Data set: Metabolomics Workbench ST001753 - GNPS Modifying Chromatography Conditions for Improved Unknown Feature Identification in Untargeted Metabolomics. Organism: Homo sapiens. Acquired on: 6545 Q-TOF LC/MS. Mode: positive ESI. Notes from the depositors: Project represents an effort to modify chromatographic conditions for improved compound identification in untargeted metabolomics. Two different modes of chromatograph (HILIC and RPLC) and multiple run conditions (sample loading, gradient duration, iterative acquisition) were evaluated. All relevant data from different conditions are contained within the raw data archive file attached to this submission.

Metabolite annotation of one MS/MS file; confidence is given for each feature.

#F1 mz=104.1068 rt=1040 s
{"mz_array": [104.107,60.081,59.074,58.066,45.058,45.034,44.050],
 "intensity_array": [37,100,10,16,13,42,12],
 "ann": ["C5H14NO+ (precursor)","C3H10N+ protonated trimethylamine","","C3H8N+ dimethyliminium","","C2H5O+ (C3H9N lost)","C2H6N+ (C3H8O lost)"]}
-> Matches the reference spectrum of Choline. Formula C5H14NO, ion [M]+, structure C[N+](C)(C)CCO. (Organonitrogen compounds)

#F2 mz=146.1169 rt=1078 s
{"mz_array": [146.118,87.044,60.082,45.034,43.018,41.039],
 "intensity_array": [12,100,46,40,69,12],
 "ann": ["C7H16NO2+ (precursor)","C4H7O2+ (*CCCC(=O)O)","C3H10N+ protonated trimethylamine","C2H5O+","C2H3O+","C3H5+"]}
-> Level 2: Deoxycarnitine | C7H16NO2 | [M]+ | C[N+](C)(C)CCCC(=O)O Isomers are not excluded. (Lipids and lipid-like molecules / Fatty Acyls)

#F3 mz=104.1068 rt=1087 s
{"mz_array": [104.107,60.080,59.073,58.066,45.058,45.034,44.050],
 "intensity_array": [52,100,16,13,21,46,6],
 "ann": ["C5H14NO+ (precursor)","C3H10N+ protonated trimethylamine","","C3H8N+ dimethyliminium","","C2H5O+ (C3H9N lost)","C2H6N+ (C3H8O lost)"]}
-> Level 2: Choline | C5H14NO | [M]+ | C(O)C[N+](C)(C)C. Compound class: Organic nitrogen compounds / Organonitrogen compounds.

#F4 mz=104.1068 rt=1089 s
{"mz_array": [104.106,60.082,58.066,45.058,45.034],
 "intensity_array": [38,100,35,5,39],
 "ann": ["C5H14NO+ (precursor)","C3H10N+ (C2H4O lost)","C3H8N+ (C2H6O lost)","","C2H5O+ (C3H9N lost)"]}
-> The ion is C5H14NO+. Likely class: Organonitrogen compounds.

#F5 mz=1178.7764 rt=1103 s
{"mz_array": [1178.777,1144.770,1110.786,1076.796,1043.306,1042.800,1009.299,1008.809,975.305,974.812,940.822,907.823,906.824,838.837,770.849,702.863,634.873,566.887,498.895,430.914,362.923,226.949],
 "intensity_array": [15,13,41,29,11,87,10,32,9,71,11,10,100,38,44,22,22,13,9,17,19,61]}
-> Unassigned.
